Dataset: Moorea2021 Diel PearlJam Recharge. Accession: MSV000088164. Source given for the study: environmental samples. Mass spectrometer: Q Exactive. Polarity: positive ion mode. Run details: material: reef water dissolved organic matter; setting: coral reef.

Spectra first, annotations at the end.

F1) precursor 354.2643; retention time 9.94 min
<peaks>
<p moz="87.0442" height="0.097" annotation="C4H7O2+"/>
<p moz="98.9843" height="0.045"/>
<p moz="99.0805" height="0.074" annotation="C6H11O+"/>
<p moz="103.0755" height="1.000" annotation="C5H11O2+"/>
<p moz="139.0155" height="0.636"/>
<p moz="147.1169" height="0.071" annotation="C11H15+"/>
<p moz="197.0574" height="0.597"/>
<p moz="255.2110" height="0.109" annotation="C19H27+ (loss of CH9NO4)"/>
<p moz="273.2215" height="0.826" annotation="C19H29O+ (loss of CH7NO3)"/>
<p moz="319.2268" height="0.120" annotation="C20H31O3+ (loss of H2O + NH3)"/>
</peaks>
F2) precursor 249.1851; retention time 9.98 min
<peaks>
<p moz="95.0855" height="0.071" annotation="C7H11+"/>
<p moz="107.0854" height="0.089" annotation="C8H11+"/>
<p moz="121.1011" height="0.062" annotation="C9H13+"/>
<p moz="133.1010" height="0.113" annotation="C10H13+"/>
<p moz="147.1167" height="0.111" annotation="C11H15+"/>
<p moz="161.1324" height="0.082" annotation="C12H17+ (loss of C4H8O2)"/>
<p moz="163.1481" height="0.160" annotation="C12H19+ (loss of C4H6O2)"/>
<p moz="165.1273" height="0.069" annotation="C11H17O+ (loss of C5H8O)"/>
<p moz="171.1167" height="0.067" annotation="C13H15+ (loss of C3H10O2)"/>
<p moz="173.1324" height="0.118" annotation="C13H17+ (loss of C3H8O2)"/>
<p moz="177.1636" height="0.082" annotation="C13H21+ (loss of C3H4O2)"/>
<p moz="189.1636" height="0.109" annotation="C14H21+ (loss of C2H4O2)"/>
<p moz="203.1794" height="0.152" annotation="C15H23+ (loss of CH2O2)"/>
<p moz="207.1742" height="0.096" annotation="C14H23O+ (loss of C2H2O)"/>
<p moz="213.1636" height="0.404" annotation="C16H21+ (loss of 2 H2O)"/>
<p moz="221.1899" height="0.080" annotation="C15H25O+ (loss of CO)"/>
<p moz="231.1743" height="0.235" annotation="C16H23O+ (loss of H2O)"/>
<p moz="249.1848" height="1.000" annotation="C16H25O2+ (precursor)"/>
</peaks>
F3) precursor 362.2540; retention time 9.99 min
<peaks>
<p moz="83.0857" height="0.281" annotation="C6H11+"/>
<p moz="95.0855" height="0.205" annotation="C7H11+"/>
<p moz="97.0649" height="0.241" annotation="C6H9O+"/>
<p moz="97.1013" height="0.301" annotation="C7H13+"/>
<p moz="107.0858" height="0.261" annotation="C8H11+"/>
<p moz="111.0807" height="0.527" annotation="C7H11O+"/>
<p moz="115.0755" height="0.560" annotation="C6H11O2+"/>
<p moz="116.0787" height="0.208"/>
<p moz="125.0598" height="0.311" annotation="C7H9O2+"/>
<p moz="125.0963" height="0.460" annotation="C8H13O+"/>
<p moz="139.0752" height="0.249" annotation="C8H11O2+"/>
<p moz="143.0704" height="1.000" annotation="C7H11O3+"/>
<p moz="157.0863" height="0.347" annotation="C8H13O3+"/>
<p moz="161.0810" height="0.526" annotation="C7H13O4+"/>
<p moz="175.0968" height="0.461" annotation="C8H15O4+"/>
<p moz="189.1122" height="0.449" annotation="C9H17O4+"/>
<p moz="203.1278" height="0.784" annotation="C10H19O4+"/>
<p moz="295.1924" height="0.268"/>
</peaks>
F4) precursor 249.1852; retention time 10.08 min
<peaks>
<p moz="95.0856" height="0.089" annotation="C7H11+"/>
<p moz="107.0856" height="0.106" annotation="C8H11+"/>
<p moz="121.1012" height="0.079" annotation="C9H13+"/>
<p moz="133.1012" height="0.130" annotation="C10H13+"/>
<p moz="147.1169" height="0.128" annotation="C11H15+"/>
<p moz="161.1326" height="0.077" annotation="C12H17+ (loss of C4H8O2)"/>
<p moz="163.1483" height="0.154" annotation="C12H19+ (loss of C4H6O2)"/>
<p moz="165.1275" height="0.071" annotation="C11H17O+ (loss of C5H8O)"/>
<p moz="171.1170" height="0.072" annotation="C13H15+ (loss of C3H10O2)"/>
<p moz="173.1326" height="0.117" annotation="C13H17+ (loss of C3H8O2)"/>
<p moz="177.1640" height="0.076" annotation="C13H21+ (loss of C3H4O2)"/>
<p moz="189.1639" height="0.121" annotation="C14H21+ (loss of C2H4O2)"/>
<p moz="203.1796" height="0.156" annotation="C15H23+ (loss of CH2O2)"/>
<p moz="207.1745" height="0.070" annotation="C14H23O+ (loss of C2H2O)"/>
<p moz="213.1640" height="0.340" annotation="C16H21+ (loss of 2 H2O)"/>
<p moz="221.1903" height="0.088" annotation="C15H25O+ (loss of CO)"/>
<p moz="231.1747" height="0.227" annotation="C16H23O+ (loss of H2O)"/>
<p moz="249.1850" height="1.000" annotation="C16H25O2+ (precursor)"/>
</peaks>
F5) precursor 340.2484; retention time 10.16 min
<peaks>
<p moz="89.0599" height="0.111"/>
<p moz="95.0857" height="0.053" annotation="C7H11+"/>
<p moz="101.0599" height="0.218" annotation="C5H9O2+"/>
<p moz="101.0963" height="0.045" annotation="C6H13O+"/>
<p moz="105.0336" height="0.217" annotation="C7H5O+"/>
<p moz="107.0704" height="0.134" annotation="C4H11O3+"/>
<p moz="107.0856" height="0.046" annotation="C8H11+"/>
<p moz="123.1168" height="0.065" annotation="C9H15+"/>
<p moz="125.0961" height="0.046" annotation="C8H13O+"/>
<p moz="126.0914" height="0.081"/>
<p moz="133.0649" height="0.082" annotation="C9H9O+"/>
<p moz="161.0608" height="0.043" annotation="C10H9O2+"/>
<p moz="161.0963" height="1.000" annotation="C11H13O+"/>
<p moz="163.0756" height="0.392" annotation="C10H11O2+"/>
<p moz="163.1331" height="0.467" annotation="C8H19O3+"/>
<p moz="223.0970" height="0.098"/>
<p moz="277.2162" height="0.043" annotation="C18H29O2+ (loss of CH5NO2)"/>
<p moz="305.2109" height="0.051" annotation="C19H29O3+ (loss of H2O + NH3)"/>
</peaks>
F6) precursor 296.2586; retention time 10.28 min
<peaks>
<p moz="81.0701" height="0.336" annotation="C6H9+"/>
<p moz="93.0699" height="0.111" annotation="C7H9+"/>
<p moz="95.0856" height="0.323" annotation="C7H11+"/>
<p moz="107.0856" height="0.117" annotation="C8H11+"/>
<p moz="109.1013" height="0.476" annotation="C8H13+"/>
<p moz="119.0856" height="0.177" annotation="C9H11+"/>
<p moz="121.1012" height="0.089" annotation="C9H13+"/>
<p moz="123.1170" height="0.127" annotation="C9H15+"/>
<p moz="127.1118" height="1.000" annotation="C8H15O+"/>
<p moz="135.1169" height="0.417" annotation="C10H15+"/>
<p moz="137.0963" height="0.104" annotation="C9H13O+"/>
<p moz="153.1275" height="0.200" annotation="C10H17O+"/>
<p moz="161.0963" height="0.231" annotation="C11H13O+"/>
<p moz="169.1225" height="0.526" annotation="C10H17O2+"/>
<p moz="243.2111" height="0.084" annotation="C18H27+ (loss of 2 H2O + NH3)"/>
<p moz="261.2214" height="0.162" annotation="C18H29O+ (loss of H2O + NH3)"/>
<p moz="279.2321" height="0.987" annotation="C18H31O2+ (loss of NH3)"/>
<p moz="296.2612" height="0.259" annotation="C18H34NO2+ (precursor)"/>
</peaks>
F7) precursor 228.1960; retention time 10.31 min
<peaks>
<p moz="81.0701" height="0.405" annotation="C6H9+"/>
<p moz="83.0857" height="0.348" annotation="C6H11+"/>
<p moz="93.0700" height="0.124" annotation="C7H9+"/>
<p moz="95.0856" height="1.000" annotation="C7H11+"/>
<p moz="97.0648" height="0.085" annotation="C6H9O+"/>
<p moz="97.1012" height="0.270" annotation="C7H13+"/>
<p moz="109.1012" height="0.628" annotation="C8H13+"/>
<p moz="111.0804" height="0.106" annotation="C7H11O+"/>
<p moz="119.0856" height="0.196" annotation="C9H11+"/>
<p moz="133.1012" height="0.233" annotation="C10H13+ (loss of C3H13NO2)"/>
<p moz="137.0961" height="0.092"/>
<p moz="147.1168" height="0.141" annotation="C11H15+ (loss of C2H11NO2)"/>
<p moz="149.1326" height="0.081" annotation="C11H17+ (loss of C2H9NO2)"/>
<p moz="151.1481" height="0.113" annotation="C11H19+ (loss of C2H7NO2)"/>
<p moz="175.1482" height="0.730" annotation="C13H19+ (loss of 2 H2O + NH3)"/>
<p moz="193.1587" height="0.294" annotation="C13H21O+ (loss of H2O + NH3)"/>
<p moz="211.1693" height="0.097" annotation="C13H23O2+ (loss of NH3)"/>
<p moz="228.1962" height="0.137" annotation="C13H26NO2+ (precursor)"/>
</peaks>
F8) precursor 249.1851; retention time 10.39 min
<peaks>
<p moz="95.0855" height="0.047" annotation="C7H11+"/>
<p moz="107.0856" height="0.048" annotation="C8H11+"/>
<p moz="109.1009" height="0.035" annotation="C8H13+"/>
<p moz="111.0443" height="0.047" annotation="C6H7O2+"/>
<p moz="121.1012" height="0.042" annotation="C9H13+"/>
<p moz="133.1015" height="0.052" annotation="C10H13+"/>
<p moz="137.0598" height="0.035" annotation="C8H9O2+"/>
<p moz="147.1169" height="0.051" annotation="C11H15+"/>
<p moz="161.1328" height="0.033" annotation="C12H17+ (loss of C4H8O2)"/>
<p moz="163.1481" height="0.041" annotation="C12H19+ (loss of C4H6O2)"/>
<p moz="173.1327" height="0.049" annotation="C13H17+ (loss of C3H8O2)"/>
<p moz="189.1646" height="0.040" annotation="C14H21+ (loss of C2H4O2)"/>
<p moz="193.1225" height="0.304" annotation="C12H17O2+ (loss of C4H8)"/>
<p moz="203.1794" height="0.043" annotation="C15H23+ (loss of CH2O2)"/>
<p moz="213.1642" height="0.102" annotation="C16H21+ (loss of 2 H2O)"/>
<p moz="221.1904" height="0.038" annotation="C15H25O+ (loss of CO)"/>
<p moz="231.1749" height="0.086" annotation="C16H23O+ (loss of H2O)"/>
<p moz="249.1849" height="1.000" annotation="C16H25O2+ (precursor)"/>
</peaks>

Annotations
F1 (354.2643): C20H36NO4+; most likely C20H32O4 as [M+NH4]+. No structure assigned.
F2 (249.1851): Ion formula C16H25O2+; adduct and structure open.
F3 (362.2540): C18H36NO6+; most likely C18H32O6 as [M+NH4]+. No structure assigned.
F4 (249.1852): Ion formula C16H25O2+; adduct and structure open.
F5 (340.2484): Ion formula C19H34NO4+; adduct and structure open.
F6 (296.2586): Ion formula C18H34NO2+; adduct and structure open.
F7 (228.1960): Ion formula C13H26NO2+; adduct and structure open. Likely class: Fatty Acyls.
F8 (249.1851): C16H25O2+; most likely C16H24O2 as [M+H]+. No structure assigned.
